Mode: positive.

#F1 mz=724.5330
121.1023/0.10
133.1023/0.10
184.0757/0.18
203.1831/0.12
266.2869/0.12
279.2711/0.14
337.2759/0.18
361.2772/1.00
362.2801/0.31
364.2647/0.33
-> Composition C41H75NO7P+; not identified further. Likely class: Glycerophospholipids. tR 580 s.
Peaks:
- 121.1023 C9H13+
- 133.1023 C10H13+
- 266.2869 C18H36N+
- 279.2711 C19H35O+
- 337.2759 C21H37O3+
- 361.2772 C23H37O3+

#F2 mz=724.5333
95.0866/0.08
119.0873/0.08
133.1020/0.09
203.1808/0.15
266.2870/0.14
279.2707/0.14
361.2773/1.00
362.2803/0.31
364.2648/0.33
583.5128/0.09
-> Composition C41H75NO7P+; not identified further. Likely class: Glycerophospholipids. tR 583 s.
Peaks:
- 95.0866 C7H11+
- 119.0873 C9H11+
- 133.1020 C10H13+
- 203.1808 C15H23+
- 266.2870 C18H36N+
- 279.2707 C19H35O+
- 361.2773 C23H37O3+
- 583.5128 C39H67O3+

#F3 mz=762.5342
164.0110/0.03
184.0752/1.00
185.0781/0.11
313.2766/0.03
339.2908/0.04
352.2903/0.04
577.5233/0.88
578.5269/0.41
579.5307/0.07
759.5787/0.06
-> Lipid: PS 34:1 (C40H76NO10P, [M+H]+). Only the total of carbons and double bonds is known. tR 586 s.
Peaks:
- 577.5233 C37H69O4+

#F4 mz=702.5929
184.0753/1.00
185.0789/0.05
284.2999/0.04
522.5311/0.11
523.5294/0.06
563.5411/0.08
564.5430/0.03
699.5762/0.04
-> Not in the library, but it fragments like HexCer 40:0;O2 offset by -84.0939 = -C6H12. So [M+H]+ of C40H79NO8. Reads as C6H12 fewer (shorter chain). The scaffold is a hypothesis. tR 602 s.
Peaks:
- 184.0753 C12H10NO+
- 522.5311 C34H68NO2+

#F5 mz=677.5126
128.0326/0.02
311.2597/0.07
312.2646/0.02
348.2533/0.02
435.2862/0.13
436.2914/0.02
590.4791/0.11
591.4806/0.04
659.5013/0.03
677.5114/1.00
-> Likely formula C37H70N2O7 ([M+Na]+, ion C37H70N2NaO7+). Likely class: Carboxylic acids and derivatives. tR 608 s.
Structure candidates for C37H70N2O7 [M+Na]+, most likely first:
- CC(C)CCCCCCCCCCCC(=O)OC(CCCCCCCCCCCC(C)C)CC(=O)NCC(=O)NC(CO)C(=O)O (0.45)
- NAGlySer 15:0/17:0, CCCCCCCCCCCCCCC(=O)OC(CCCCCCCC)CCCCCCCC(=O)NCC(=O)NC(CO)C(=O)O (0.13)
- CCCC(C)CCCCCCCCCC(CC(=O)NCC(=O)NC(CO)C(=O)O)OC(=O)CCCCCCCCCCCC(C)C (0.04)
- none of these (0.38)
Peaks:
- 128.0326 C3H7NNaO3+
- 435.2862 C22H40N2NaO5+
- 659.5013 C37H68N2NaO6+ loss of H2O
- 677.5114 C37H70N2NaO7+ precursor

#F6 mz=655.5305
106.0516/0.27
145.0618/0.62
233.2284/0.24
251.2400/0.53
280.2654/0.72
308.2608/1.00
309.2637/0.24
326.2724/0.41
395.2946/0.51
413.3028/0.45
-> Likely formula C37H70N2O7 ([M+H]+, ion C37H71N2O7+). Likely class: Carboxylic acids and derivatives. tR 608 s.
Structure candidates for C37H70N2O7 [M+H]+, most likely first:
- CC(C)CCCCCCCCCCCC(=O)OC(CCCCCCCCCCCC(C)C)CC(=O)NCC(=O)NC(CO)C(=O)O (0.49)
- NAGlySer 15:0/17:0, CCCCCCCCCCCCCCC(=O)OC(CCCCCCCC)CCCCCCCC(=O)NCC(=O)NC(CO)C(=O)O (0.05)
- none of these (0.46)
Peaks:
- 106.0516 C3H8NO3+
- 145.0618 C5H9N2O3+
- 233.2284 C17H29+
- 251.2400 C17H31O+
- 280.2654 C18H34NO+
- 308.2608 C19H34NO2+
- 326.2724 C19H36NO3+
- 395.2946 C22H39N2O4+
- 413.3028 C22H41N2O5+

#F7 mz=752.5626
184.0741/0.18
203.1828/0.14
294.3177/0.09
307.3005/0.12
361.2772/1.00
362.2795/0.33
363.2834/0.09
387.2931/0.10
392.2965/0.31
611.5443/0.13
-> Composition C43H79NO7P+; not identified further. Likely class: Glycerophospholipids. tR 617 s.
Peaks:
- 184.0741 C5H15NO4P+
- 294.3177 C20H40N+
- 307.3005 C21H39O+
- 361.2772 C23H37O3+
- 387.2931 C25H39O3+
- 611.5443 C41H71O3+

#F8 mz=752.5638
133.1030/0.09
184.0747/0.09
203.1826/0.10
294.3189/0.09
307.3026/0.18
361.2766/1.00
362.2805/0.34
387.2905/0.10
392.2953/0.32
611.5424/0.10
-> Composition C43H79NO7P+; not identified further. Likely class: Glycerophospholipids. tR 618 s.
Peaks:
- 133.1030 C10H13+
- 184.0747 C5H15NO4P+
- 294.3189 C20H40N+
- 307.3026 C21H39O+
- 361.2766 C23H37O3+
- 387.2905 C25H39O3+
- 611.5424 C41H71O3+

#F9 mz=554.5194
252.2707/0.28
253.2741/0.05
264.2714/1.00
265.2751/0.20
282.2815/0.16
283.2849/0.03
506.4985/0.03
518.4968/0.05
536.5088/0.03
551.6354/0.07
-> Likely formula C34H67NO4 ([M+H]+, ion C34H68NO4+). Likely class: Sphingolipids. tR 620 s.
Peaks:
- 252.2707 C17H34N+
- 264.2714 C18H34N+
- 282.2815 C18H36NO+
- 518.4968 C34H64NO2+ loss of 2 H2O

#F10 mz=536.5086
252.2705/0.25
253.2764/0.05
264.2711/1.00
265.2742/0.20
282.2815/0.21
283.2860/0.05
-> Level 3: Cer 18:1;O2/16:1 | C34H65NO3 | [M+H]+. tR 620 s.
Peaks:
- 252.2705 C17H34N+
- 264.2711 C18H34N+
- 282.2815 C18H36NO+

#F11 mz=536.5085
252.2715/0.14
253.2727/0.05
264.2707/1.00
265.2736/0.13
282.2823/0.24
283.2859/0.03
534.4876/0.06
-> [M+H]+ of Cer 18:1;O2/16:1, C34H65NO3 (rule-based lipid annotation). tR 621 s.
Peaks:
- 252.2715 C17H34N+
- 264.2707 C18H34N+
- 282.2823 C18H36NO+

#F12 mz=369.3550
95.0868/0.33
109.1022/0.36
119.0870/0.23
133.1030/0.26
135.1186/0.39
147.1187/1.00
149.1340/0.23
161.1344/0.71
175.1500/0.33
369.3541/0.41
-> Composition C27H45+; not identified further. Likely class: Steroids and steroid derivatives. tR 628 s.
Peaks:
- 95.0868 C7H11+
- 109.1022 C8H13+
- 119.0870 C9H11+
- 133.1030 C10H13+
- 135.1186 C10H15+
- 147.1187 C11H15+
- 149.1340 C11H17+
- 161.1344 C12H17+
- 175.1500 C13H19+
- 369.3541 C27H45+ precursor

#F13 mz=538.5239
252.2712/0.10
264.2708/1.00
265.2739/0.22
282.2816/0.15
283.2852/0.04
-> Level 3: Cer 18:1;O2/16:0 | C34H67NO3 | [M+H]+. Double-bond positions are not determined. tR 641 s.
Peaks:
- 252.2712 C17H34N+
- 264.2708 C18H34N+
- 282.2816 C18H36NO+

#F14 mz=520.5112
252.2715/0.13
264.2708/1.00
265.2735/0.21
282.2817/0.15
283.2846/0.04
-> Lipid: Cer 18:1;O2/16:0 (C34H67NO3, [M+H-H2O]+). tR 641 s.
Peaks:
- 252.2715 C17H34N+
- 264.2708 C18H34N+
- 282.2817 C18H36NO+

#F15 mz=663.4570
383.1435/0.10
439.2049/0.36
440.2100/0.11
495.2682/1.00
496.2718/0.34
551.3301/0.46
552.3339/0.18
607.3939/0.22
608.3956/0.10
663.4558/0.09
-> Neutral formula C42H63O4P ([M+H]+); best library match Tris(2,4-di-tert-butylphenyl)phosphate, SMILES CC(C)(C)c1ccc(OP(=O)(Oc2ccc(C(C)(C)C)cc2C(C)(C)C)Oc2ccc(C(C)(C)C)cc2C(C)(C)C)c(C(C)(C)C)c1. Belongs to Organic acids and derivatives / Organic phosphoric acids and derivatives. tR 662 s.
Peaks:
- 383.1435 C22H24O4P+
- 439.2049 C26H32O4P+
- 495.2682 C30H40O4P+
- 551.3301 C34H48O4P+
- 607.3939 C38H56O4P+ loss of C4H8
- 663.4558 C42H64O4P+ precursor

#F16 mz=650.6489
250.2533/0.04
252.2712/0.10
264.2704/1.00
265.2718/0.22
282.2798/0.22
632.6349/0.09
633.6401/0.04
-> Fragments are those of a ceramide. Mass fits Cer 18:1;O2/24:0, C42H83NO3, as [M+H]+. tR 668 s.
Peaks:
- 252.2712 C17H34N+
- 264.2704 C18H34N+
- 282.2798 C18H36NO+
- 632.6349 C42H82NO2+ loss of H2O

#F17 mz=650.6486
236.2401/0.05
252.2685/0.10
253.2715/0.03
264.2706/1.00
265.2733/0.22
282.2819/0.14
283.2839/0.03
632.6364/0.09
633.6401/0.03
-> Fragments are those of a ceramide. Mass fits Cer 18:1;O2/24:0, C42H83NO3, as [M+H]+. tR 669 s.
Peaks:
- 236.2401 C16H30N+
- 252.2685 C17H34N+
- 264.2706 C18H34N+
- 282.2819 C18H36NO+
- 632.6364 C42H82NO2+ loss of H2O

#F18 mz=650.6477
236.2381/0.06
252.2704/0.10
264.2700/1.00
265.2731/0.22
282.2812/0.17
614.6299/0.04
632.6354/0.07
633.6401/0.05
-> Head-group and chain ions give ceramide: Cer 18:1;O2/24:0, C42H83NO3, [M+H]+. tR 672 s.
Peaks:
- 236.2381 C16H30N+
- 252.2704 C17H34N+
- 264.2700 C18H34N+
- 282.2812 C18H36NO+
- 632.6354 C42H82NO2+ loss of H2O

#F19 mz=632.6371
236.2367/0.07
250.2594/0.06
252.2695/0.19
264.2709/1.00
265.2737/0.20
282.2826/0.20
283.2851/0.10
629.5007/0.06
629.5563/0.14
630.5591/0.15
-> Level 3: Cer 18:1;O2/24:0 | C42H83NO3 | [M+H-H2O]+. tR 677 s.
Peaks:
- 252.2695 C17H34N+
- 264.2709 C18H34N+
- 282.2826 C18H36NO+

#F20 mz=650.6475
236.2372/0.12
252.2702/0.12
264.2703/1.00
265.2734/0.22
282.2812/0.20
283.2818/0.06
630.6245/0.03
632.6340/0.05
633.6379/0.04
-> Lipid: Cer 18:1;O2/24:0 (C42H83NO3, [M+H]+). tR 680 s.
Peaks:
- 236.2372 C16H30N+
- 252.2702 C17H34N+
- 264.2703 C18H34N+
- 282.2812 C18H36NO+
- 632.6340 C42H82NO2+ loss of H2O

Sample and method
Organism or sample type: Homo sapiens
Mass spectrometer: maXis
Run details: material: saliva; time: time point 2; treatment: after tooth brushing; extract: methanol
Title: SEED - Saliva Metabolomics
Tags: SEED, Saliva
